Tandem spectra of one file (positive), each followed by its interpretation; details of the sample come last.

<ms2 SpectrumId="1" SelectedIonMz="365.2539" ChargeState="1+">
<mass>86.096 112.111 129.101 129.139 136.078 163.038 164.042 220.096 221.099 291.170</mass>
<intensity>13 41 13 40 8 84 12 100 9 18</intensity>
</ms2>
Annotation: Ion C19H33N4O3+, likely [M+H]+ of C19H32N4O3; structure open. Confidence 0.99. RT = 179 s.
Peaks: 86.096 C5H12N+; 112.111 C7H14N+; 129.101 C6H13N2O+; 163.038 C9H7O3+; 220.096 C12H14NO3+ (loss of C7H19N3); 291.170 C16H23N2O3+ (loss of C3H10N2)
Candidates for C19H32N4O3 [M+H]+, with the chance of each: COC(=O)c1ccc(C(=O)NCCCNCCCCNCCCN)cc1 (0.21); NCCCNCCCCNCCCNC(=O)C=Cc1ccc(O)c(O)c1 (in silico) (0.15); none of these (0.64)

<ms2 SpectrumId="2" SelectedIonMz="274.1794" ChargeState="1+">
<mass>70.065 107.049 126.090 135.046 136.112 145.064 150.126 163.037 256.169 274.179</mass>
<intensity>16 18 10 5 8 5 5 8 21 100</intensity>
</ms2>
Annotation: Ion C17H24NO2+, likely [M+H]+ of C17H23NO2; structure open. Confidence 0.72. RT = 182 s.
Peaks: 70.065 C4H8N+; 107.049 C7H7O+ (loss of C10H17NO); 126.090 C7H12NO+ (loss of C10H12O); 136.112 C9H14N+ (loss of C8H10O2); 145.064 C10H9O+ (loss of C7H15NO); 150.126 C10H16N+ (loss of C7H8O2); 256.169 C17H22NO+ (loss of H2O); 274.179 C17H24NO2+ (precursor)

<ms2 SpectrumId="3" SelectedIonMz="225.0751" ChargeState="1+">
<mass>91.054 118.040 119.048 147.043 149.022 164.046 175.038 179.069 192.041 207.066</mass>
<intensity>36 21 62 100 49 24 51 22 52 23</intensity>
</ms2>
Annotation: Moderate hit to Sinapic acid, COc1cc(C=CC(=O)O)cc(OC)c1O; C11H12O5 as [M+H]+. The formula is firmer than the structure. RT = 185 s.
Peaks: 91.054 C7H7+ (loss of C4H6O5); 118.040 C8H6O+•; 119.048 C8H7O+ (loss of C3H6O4); 147.043 C9H7O2+ (loss of C2H6O3); 149.022 C8H5O3+ (loss of C3H8O2); 164.046 C9H8O3+•; 175.038 C10H7O3+ (loss of CH6O2); 179.069 C10H11O3+ (loss of CH2O2); 192.041 C10H8O4+•; 207.066 C11H11O4+ (loss of H2O)

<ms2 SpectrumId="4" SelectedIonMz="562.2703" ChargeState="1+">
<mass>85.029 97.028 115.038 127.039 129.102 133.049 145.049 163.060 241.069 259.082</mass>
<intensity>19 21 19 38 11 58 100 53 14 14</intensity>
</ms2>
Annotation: Ion C22H44NO15+, likely [M+NH4]+ of C22H40O15; structure open. Confidence 0.98. RT = 192 s.
Peaks: 85.029 C4H5O2+; 97.028 C5H5O2+; 115.038 C5H7O3+; 127.039 C6H7O3+; 133.049 C5H9O4+; 145.049 C6H9O4+; 163.060 C6H11O5+; 241.069 C11H13O6+; 259.082 C14H13NO4+•

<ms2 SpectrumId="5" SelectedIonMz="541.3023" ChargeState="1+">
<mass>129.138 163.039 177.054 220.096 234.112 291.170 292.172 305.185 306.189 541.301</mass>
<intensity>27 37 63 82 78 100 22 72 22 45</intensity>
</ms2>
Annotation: Ion C29H41N4O6+, likely [M+H]+ of C29H40N4O6; structure open. Confidence 0.98. RT = 194 s.
Peaks: 129.138 C7H17N2+; 163.039 C9H7O3+; 177.054 C10H9O3+; 220.096 C12H14NO3+; 234.112 C13H16NO3+; 291.170 C16H23N2O3+; 305.185 C17H25N2O3+; 541.301 C29H41N4O6+ (precursor)
Candidates for C29H40N4O6 [M+H]+, with the chance of each: COc1cc(C=CC(=O)N(CCCNCCCCNCCCN)C(=O)C=Cc2ccc(O)c(O)c2)ccc1O (0.16); COc1cc(C=CC(=O)NCCCNCCCCNCCCNC(=O)C=Cc2ccc(O)c(O)c2)ccc1O (in silico) (0.13); none of these (0.71)

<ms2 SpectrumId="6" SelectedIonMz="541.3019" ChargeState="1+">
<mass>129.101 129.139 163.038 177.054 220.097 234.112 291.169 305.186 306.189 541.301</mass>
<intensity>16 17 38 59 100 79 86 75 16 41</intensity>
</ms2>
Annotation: Ion C29H41N4O6+, likely [M+H]+ of C29H40N4O6; structure open. Confidence 0.99. RT = 196 s.
Peaks: 129.101 C6H13N2O+; 129.139 C7H17N2+; 163.038 C9H7O3+; 177.054 C10H9O3+; 220.097 C12H14NO3+; 234.112 C13H16NO3+; 291.169 C16H23N2O3+; 305.186 C17H25N2O3+; 541.301 C29H41N4O6+ (precursor)
Candidates for C29H40N4O6 [M+H]+, with the chance of each: COc1cc(C=CC(=O)N(CCCNCCCCNCCCN)C(=O)C=Cc2ccc(O)c(O)c2)ccc1O (0.16); COc1cc(C=CC(=O)NCCCNCCCCNCCCNC(=O)C=Cc2ccc(O)c(O)c2)ccc1O (in silico) (0.13); none of these (0.71)

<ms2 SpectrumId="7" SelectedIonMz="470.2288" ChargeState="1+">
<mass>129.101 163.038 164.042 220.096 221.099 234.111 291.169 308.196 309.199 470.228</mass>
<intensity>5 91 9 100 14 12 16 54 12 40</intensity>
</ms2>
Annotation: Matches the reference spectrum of Di-caffeoyl-spermidine. Formula C25H31N3O6, ion [M+H]+, structure O=C(C=Cc1ccc(O)c(O)c1)NCCCCNCCCNC(=O)C=Cc1ccc(O)c(O)c1. RT = 209 s.
Peaks: 163.038 C9H7O3+ caffeoyl acylium; 220.096 C12H14NO3+; 234.111 C13H16NO3+; 291.169 C16H23N2O3+ (loss of C9H9NO3); 308.196 C16H26N3O3+ (loss of C9H6O3); 470.228 C25H32N3O6+ (precursor)

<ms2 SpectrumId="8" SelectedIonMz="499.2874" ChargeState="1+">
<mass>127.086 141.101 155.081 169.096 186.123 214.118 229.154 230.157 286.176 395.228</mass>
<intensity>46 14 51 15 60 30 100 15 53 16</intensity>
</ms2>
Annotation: Ion C22H39N6O7+, likely [M+H]+ of C22H38N6O7; structure open. Confidence 0.97. RT = 211 s.
Peaks: 127.086 C6H11N2O+; 141.101 C7H13N2O+; 155.081 C7H11N2O2+; 169.096 C8H13N2O2+; 186.123 C8H16N3O2+; 214.118 C9H16N3O3+; 229.154 C11H21N2O3+; 286.176 C13H24N3O4+; 395.228 C19H31N4O5+ (loss of C3H8N2O2)
Candidates for C22H38N6O7 [M+H]+, with the chance of each: CC(C)CC(NC(=O)C1CCCN1C(=O)CNC(=O)C(NC(=O)C(N)CC(N)=O)C(C)C)C(=O)O (in silico) (0.07); CCC(C)C(NC(=O)C1CCCN1C(=O)CNC(=O)C(NC(=O)C(N)CC(N)=O)C(C)C)C(=O)O (in silico) (0.07); none of these (0.86)

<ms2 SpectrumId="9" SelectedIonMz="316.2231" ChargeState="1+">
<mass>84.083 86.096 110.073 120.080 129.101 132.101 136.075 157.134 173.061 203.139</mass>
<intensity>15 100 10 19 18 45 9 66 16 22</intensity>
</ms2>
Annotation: Ion C15H30N3O4+, likely [M+H]+ of C15H29N3O4; structure open. Confidence 0.92. RT = 212 s.
Peaks: 86.096 C5H12N+; 120.080 C8H10N+ (loss of C7H20N2O4); 129.101 C6H13N2O+ (loss of C9H17NO3); 132.101 C6H14NO2+ (loss of C9H16N2O2); 136.075 C8H10NO+ (loss of C7H20N2O3); 157.134 C8H17N2O+ (loss of C7H13NO3); 203.139 C9H19N2O3+ (loss of C6H11NO)
Candidates for C15H29N3O4 [M+H]+, with the chance of each: Leu-Ala-Leu, CC(C)CC(N)C(=O)NC(C)C(=O)NC(CC(C)C)C(=O)O (0.13); none of these (0.87)

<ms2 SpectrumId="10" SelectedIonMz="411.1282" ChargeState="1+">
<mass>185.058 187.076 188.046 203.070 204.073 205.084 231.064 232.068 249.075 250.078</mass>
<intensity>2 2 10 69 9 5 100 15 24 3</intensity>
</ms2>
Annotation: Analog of Tinnevellin glucoside (COc1cc(OC2OC(CO)C(O)C(O)C2O)cc2cc(C)c(C(C)=O)c(O)c12); mass difference +1.9793, +O -CH2. Formula C19H22O10, [M+H]+. The link is tentative. RT = 213 s.
Peaks: 203.070 C12H11O3+; 205.084 C12H13O3+; 231.064 C13H11O4+ (loss of C6H12O6); 249.075 C13H13O5+ (loss of C6H10O5)

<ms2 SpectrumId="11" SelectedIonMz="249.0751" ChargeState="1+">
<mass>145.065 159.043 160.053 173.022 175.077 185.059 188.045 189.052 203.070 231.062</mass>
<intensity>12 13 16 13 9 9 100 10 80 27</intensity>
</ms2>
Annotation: Ion C13H13O5+, likely [M+H]+ of C13H12O5; structure open. Confidence 0.95. RT = 214 s.
Peaks: 145.065 C10H9O+ (loss of C3H4O4); 159.043 C10H7O2+ (loss of C3H6O3); 185.059 C12H9O2+ (loss of CH2O2 + H2O); 188.045 C11H8O3+•; 203.070 C12H11O3+ (loss of CH2O2)
Candidates for C13H12O5 [M+H]+, with the chance of each: 3-(4,7-dimethoxy-1-benzofuran-5-yl)prop-2-enoic acid, COc1c(C=CC(=O)O)cc(OC)c2occc12 (0.06); Coriandrone E, COc1c2c(cc3occc13)C(O)C(C)OC2=O (0.05); none of these (0.89)

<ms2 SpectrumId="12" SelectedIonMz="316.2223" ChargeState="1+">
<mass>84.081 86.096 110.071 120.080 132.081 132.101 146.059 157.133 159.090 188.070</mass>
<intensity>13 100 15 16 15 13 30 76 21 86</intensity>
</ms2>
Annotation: Ion C15H30N3O4+, likely [M+H]+ of C15H29N3O4; structure open. Confidence 0.96. RT = 215 s.
Peaks: 84.081 C5H10N+; 86.096 C5H12N+; 110.071 C5H8N3+; 120.080 C8H10N+ (loss of C7H20N2O4); 132.101 C6H14NO2+ (loss of C9H16N2O2); 146.059 C9H8NO+ (loss of C6H22N2O3); 157.133 C8H17N2O+ (loss of C7H13NO3); 159.090 C10H11N2+ (loss of C5H19NO4)
Candidates for C15H29N3O4 [M+H]+, with the chance of each: Leu-Ala-Leu, CC(C)CC(N)C(=O)NC(C)C(=O)NC(CC(C)C)C(=O)O (0.13); Leu-Ala-Ile, CCC(C)C(NC(=O)C(C)NC(=O)C(N)CC(C)C)C(=O)O (0.04); Ile-Ala-Leu, CCC(C)C(N)C(=O)NC(C)C(=O)NC(CC(C)C)C(=O)O (0.04); Ile-Ala-Ile, CCC(C)C(N)C(=O)NC(C)C(=O)NC(C(=O)O)C(C)CC (0.03); none of these (0.76)

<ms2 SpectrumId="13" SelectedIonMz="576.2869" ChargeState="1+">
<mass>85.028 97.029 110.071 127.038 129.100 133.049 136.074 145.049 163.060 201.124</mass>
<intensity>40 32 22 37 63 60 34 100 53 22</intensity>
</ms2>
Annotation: Ion formula C23H46NO15+; adduct and structure open. Confidence 0.99. RT = 219 s.
Peaks: 85.028 C4H5O2+; 127.038 C6H7O3+; 133.049 C5H9O4+; 145.049 C6H9O4+; 163.060 C6H11O5+

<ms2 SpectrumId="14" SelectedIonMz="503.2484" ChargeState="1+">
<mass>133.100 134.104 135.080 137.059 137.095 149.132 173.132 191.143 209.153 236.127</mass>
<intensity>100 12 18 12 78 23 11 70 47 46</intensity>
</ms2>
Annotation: Ion formula C24H39O11+; adduct and structure open. Confidence 1.00. RT = 232 s.
Peaks: 133.100 C10H13+; 135.080 C9H11O+; 137.059 C8H9O2+; 137.095 C9H13O+; 149.132 C11H17+; 173.132 C13H17+; 191.143 C13H19O+; 209.153 C13H21O2+

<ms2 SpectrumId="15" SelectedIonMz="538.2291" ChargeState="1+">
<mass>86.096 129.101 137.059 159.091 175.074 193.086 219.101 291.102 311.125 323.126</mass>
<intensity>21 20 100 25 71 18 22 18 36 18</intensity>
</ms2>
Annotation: Ion formula C26H36NO11+; adduct and structure open. Confidence 0.99. RT = 245 s.
Peaks: 137.059 C8H9O2+; 175.074 C11H11O2+; 193.086 C11H13O3+; 219.101 C13H15O3+; 291.102 C22H13N+•; 311.125 C19H19O4+

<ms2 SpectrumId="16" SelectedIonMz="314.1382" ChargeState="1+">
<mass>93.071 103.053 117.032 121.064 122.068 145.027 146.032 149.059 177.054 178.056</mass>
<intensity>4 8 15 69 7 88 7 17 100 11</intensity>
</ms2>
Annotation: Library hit: feruloyltyramine; C18H19NO4; [M+H]+; COc1cc(C=CC(=O)NCCc2ccc(O)cc2)ccc1O. RT = 255 s.
Peaks: 103.053 C8H7+; 121.064 C8H9O+ (loss of C10H11NO3); 145.027 C9H5O2+ (loss of C9H15NO2); 149.059 C9H9O2+ (loss of C9H11NO2); 177.054 C10H9O3+ feruloyl acylium

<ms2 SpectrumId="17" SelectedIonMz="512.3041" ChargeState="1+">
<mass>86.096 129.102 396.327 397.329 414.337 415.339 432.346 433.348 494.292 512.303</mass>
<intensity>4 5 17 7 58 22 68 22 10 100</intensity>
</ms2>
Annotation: Ion C27H46NO6S+, likely [M+H]+ of C27H45NO6S; structure open. Confidence 0.94. RT = 255 s.
Peaks: 86.096 C5H12N+; 396.327 C24H46NOS+ (loss of C3O5); 414.337 C27H44NO2+ (loss of H2O4S); 432.346 C27H46NO3+ (loss of SO3); 494.292 C27H44NO5S+ (loss of H2O)
Candidates for C27H45NO6S [M+H]+, with the chance of each: CC1CCC2N(C1)CC1C3CC4C(CC(O)C5CC(OS(=O)(=O)O)CCC54C)C3CCC1C2(C)O (in silico) (0.15); none of these (0.85)

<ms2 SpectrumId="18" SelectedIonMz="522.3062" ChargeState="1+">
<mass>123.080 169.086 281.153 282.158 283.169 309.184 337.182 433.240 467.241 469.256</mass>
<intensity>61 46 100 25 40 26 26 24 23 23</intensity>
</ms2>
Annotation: Ion C28H44NO8+, likely [M+NH4]+ of C28H40O8; structure open. Confidence 0.93. RT = 257 s.
Peaks: 123.080 C8H11O+; 281.153 C19H21O2+; 283.169 C19H23O2+; 337.182 C15H29O8+ (loss of C13H15N); 469.256 C28H37O6+ (loss of 2 H2O + NH3)

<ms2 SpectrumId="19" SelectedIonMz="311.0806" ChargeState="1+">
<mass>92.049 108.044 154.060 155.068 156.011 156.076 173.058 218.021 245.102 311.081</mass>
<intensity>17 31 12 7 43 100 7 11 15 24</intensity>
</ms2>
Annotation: [M+H]+, C12H14N4O4S, Nc1ccc(S(=O)(=O)Nc2cc(OC)nc(OC)n2)cc1, Sulfadimethoxine [level 2] The spectrum does not separate it from Sulfadoxine (COc1ncnc(NS(=O)(=O)c2ccc(N)cc2)c1OC). RT = 260 s.
Peaks: 92.049 C6H6N+; 108.044 C6H6NO+; 154.060 C6H8N3O2+ (loss of C6H7NO2S); 156.011 C6H6NO2S+ (loss of C6H9N3O2); 156.076 C6H10N3O2+ (loss of C6H5NO2S); 218.021 C6H8N3O4S+ (loss of C6H7N); 245.102 C12H13N4O2+ (loss of H2O2S); 311.081 C12H15N4O4S+ (precursor)

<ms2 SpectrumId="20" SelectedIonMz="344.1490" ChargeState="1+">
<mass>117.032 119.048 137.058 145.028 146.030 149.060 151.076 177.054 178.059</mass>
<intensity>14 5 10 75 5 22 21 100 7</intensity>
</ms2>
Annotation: [M+H]+ of n-feruloyl-3-methoxytyramine (C19H21NO5); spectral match. COc1cc(C=CC(O)=NCCc2ccc(O)c(OC)c2)ccc1O. RT = 261 s.
Peaks: 119.048 C8H7O+; 145.028 C9H5O2+ (loss of C10H17NO3); 149.060 C9H9O2+ (loss of C10H13NO3); 177.054 C10H9O3+ (loss of C9H13NO2)

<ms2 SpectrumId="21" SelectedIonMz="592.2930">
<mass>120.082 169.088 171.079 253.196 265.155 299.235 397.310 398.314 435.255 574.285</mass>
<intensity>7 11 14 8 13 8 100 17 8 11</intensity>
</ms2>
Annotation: Unknown. RT = 268 s

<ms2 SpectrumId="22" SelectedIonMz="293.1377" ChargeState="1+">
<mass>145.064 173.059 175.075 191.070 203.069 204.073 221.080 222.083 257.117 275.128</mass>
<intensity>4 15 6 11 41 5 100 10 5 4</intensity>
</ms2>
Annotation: Ion formula C16H21O5+; adduct and structure open. Likely class: Benzopyrans. Confidence 1.00. RT = 276 s.
Peaks: 173.059 C11H9O2+ (loss of C5H12O3); 175.075 C11H11O2+ (loss of C5H10O3); 191.070 C11H11O3+ (loss of C5H10O2); 203.069 C12H11O3+ (loss of C4H10O2); 221.080 C12H13O4+ (loss of C4H8O); 257.117 C16H17O3+ (loss of 2 H2O)
Candidates for C16H20O5 [M+H]+, with the chance of each: Coriandrone B, COc1cc2c(c3c1CC(O)C(C)(C)O3)C(=O)OC(C)C2 (0.15); C=C(C)C(O)Cc1c(OC)cc2c(c1O)C(=O)OC(C)C2 (0.07); COc1cc2c(c(O)c1CC1OC1(C)C)C(=O)OC(C)C2 (in silico) (0.05); Coriandrone A, COc1cc2c(c3c1CC(C(C)(C)O)O3)C(=O)OC(C)C2 (0.05); none of these (0.68)

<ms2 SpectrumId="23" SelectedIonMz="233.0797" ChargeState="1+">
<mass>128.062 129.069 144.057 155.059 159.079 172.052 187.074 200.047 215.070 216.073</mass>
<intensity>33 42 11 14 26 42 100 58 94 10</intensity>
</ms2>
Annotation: Ion formula C13H13O4+; adduct and structure open. Confidence 1.00. RT = 289 s.
Peaks: 128.062 C10H8+•; 129.069 C10H9+ (loss of C3H4O4); 144.057 C10H8O+•; 159.079 C11H11O+ (loss of C2H2O3); 172.052 C11H8O2+•; 187.074 C12H11O2+ (loss of CH2O2); 200.047 C12H8O3+•; 215.070 C13H11O3+ (loss of H2O)

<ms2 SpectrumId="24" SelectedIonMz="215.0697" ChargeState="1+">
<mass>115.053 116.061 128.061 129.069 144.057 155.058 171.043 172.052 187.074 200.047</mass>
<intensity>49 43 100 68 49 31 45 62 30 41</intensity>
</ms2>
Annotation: Ion formula C13H11O3+; adduct and structure open. Confidence 1.00. RT = 293 s.
Peaks: 115.053 C9H7+ (loss of C4H4O3); 116.061 C9H8+•; 128.061 C10H8+•; 129.069 C10H9+ (loss of C3H2O3); 144.057 C10H8O+•; 171.043 C11H7O2+ (loss of C2H4O); 187.074 C12H11O2+ (loss of CO); 200.047 C12H8O3+•
Candidates for C13H10O3 [M+H]+, with the chance of each: 6-Methoxy-benzo[de]chromen-3-one, COc1ccc2c3c(cccc13)OCC2=O (0.09); 9-methoxy-7-methylidenefuro[3,2-g]chromene, C=C1C=Cc2cc3ccoc3c(OC)c2O1 (0.05); COc1c2c(cc3ccc(=O)oc13)C=CC2 (in silico) (0.04); none of these (0.82)

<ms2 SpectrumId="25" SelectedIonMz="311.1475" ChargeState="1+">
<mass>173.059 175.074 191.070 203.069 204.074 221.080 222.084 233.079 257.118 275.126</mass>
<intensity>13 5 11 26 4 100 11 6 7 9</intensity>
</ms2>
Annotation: Ion C16H23O6+, likely [M+H]+ of C16H22O6; structure open. Confidence 1.00. RT = 294 s.
Peaks: 175.074 C11H11O2+ (loss of C5H12O4); 191.070 C11H11O3+ (loss of C5H12O3); 221.080 C12H13O4+ (loss of C4H10O2); 233.079 C13H13O4+ (loss of C3H10O2); 275.126 C16H19O4+ (loss of 2 H2O)

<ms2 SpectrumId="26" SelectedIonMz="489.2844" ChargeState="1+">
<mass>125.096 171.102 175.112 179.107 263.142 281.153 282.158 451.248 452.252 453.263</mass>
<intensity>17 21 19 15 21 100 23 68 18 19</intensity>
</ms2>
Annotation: Ion formula C28H41O7+; adduct and structure open. This ion alone may not settle the call. Confidence 0.93. RT = 312 s.
Peaks: 125.096 C8H13O+; 175.112 C12H15O+; 179.107 C11H15O2+; 263.142 C19H19O+; 281.153 C19H21O2+; 453.263 C28H37O5+ (loss of 2 H2O)

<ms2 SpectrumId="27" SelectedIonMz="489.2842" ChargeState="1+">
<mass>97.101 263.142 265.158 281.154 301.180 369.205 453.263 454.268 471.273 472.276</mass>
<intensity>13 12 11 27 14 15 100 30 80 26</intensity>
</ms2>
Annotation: Tentative composition C28H41O7+. This ion alone may not settle the call. Confidence 0.79. RT = 322 s.
Peaks: 97.101 C7H13+; 263.142 C19H19O+; 265.158 C19H21O+; 281.154 C19H21O2+; 301.180 C19H25O3+ (loss of C9H16O4); 369.205 C23H29O4+ (loss of C5H12O3); 453.263 C28H37O5+ (loss of 2 H2O); 471.273 C28H39O6+ (loss of H2O)

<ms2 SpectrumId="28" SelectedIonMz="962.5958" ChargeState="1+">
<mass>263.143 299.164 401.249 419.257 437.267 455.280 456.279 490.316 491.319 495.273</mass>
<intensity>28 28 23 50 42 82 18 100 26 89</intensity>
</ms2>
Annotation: Ion C56H84NO12+, likely [2M+NH4]+ of C28H40O6; structure open. This ion alone may not settle the call. Confidence 0.93. RT = 349 s.
Peaks: 263.143 C19H19O+; 299.164 C19H23O3+; 401.249 C21H37O7+; 419.257 C28H35O3+; 437.267 C28H37O4+; 456.279 C20H42NO10+; 490.316 C28H44NO6+; 495.273 C30H39O6+

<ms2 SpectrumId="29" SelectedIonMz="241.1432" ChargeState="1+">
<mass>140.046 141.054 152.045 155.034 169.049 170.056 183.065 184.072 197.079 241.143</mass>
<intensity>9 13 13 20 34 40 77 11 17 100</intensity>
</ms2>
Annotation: Ion C13H21O4+, likely [M+H]+ of C13H20O4; structure open. Confidence 0.97. RT = 356 s.
Peaks: 140.046 C7H8O3+•; 141.054 C7H9O3+ (loss of C6H12O); 155.034 C7H7O4+ (loss of C6H14); 169.049 C8H9O4+ (loss of C5H12); 170.056 C8H10O4+•; 183.065 C9H11O4+ (loss of C4H10); 184.072 C9H12O4+•; 197.079 C10H13O4+ (loss of C3H8); 241.143 C13H21O4+ (precursor)
Candidates for C13H20O4 [M+H]+, with the chance of each: 3,4,5-trimethoxy-2-(2-methylpropyl)phenol, COc1cc(O)c(CC(C)C)c(OC)c1OC (0.07); 3,5-dimethoxy-2-methyl-6-pentylpyran-4-one, CCCCCc1oc(C)c(OC)c(=O)c1OC (in silico) (0.05); none of these (0.88)

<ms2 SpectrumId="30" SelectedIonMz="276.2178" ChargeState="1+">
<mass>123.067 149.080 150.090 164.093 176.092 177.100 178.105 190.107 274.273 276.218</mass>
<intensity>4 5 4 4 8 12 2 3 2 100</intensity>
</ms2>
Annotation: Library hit: Ametoctradin; C15H25N5; [M+H]+; CCCCCCCCc1c(CC)nc2ncnn2c1N. RT = 360 s.
Peaks: 123.067 C5H7N4+ (loss of C10H19N); 150.090 C7H10N4+•; 164.093 C7H10N5+ (loss of C8H16); 176.092 C8H10N5+ (loss of C7H16); 177.100 C8H11N5+•; 190.107 C9H12N5+ (loss of C6H14); 276.218 C15H26N5+ (precursor)

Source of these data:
Source given for the study: food metagenome
Mass spectrometer: maXis
Sample: setting: solid material, frozen; method: C18 reverse phase UHPLC, ESI positive, Bruker maXis impact HD; extract: ethanol-water (19:1); food category: food_source_plant; material: Salsa_verde_or_salsa_green
Study: GFOP - Food - Beverage - Data set 1
Accession: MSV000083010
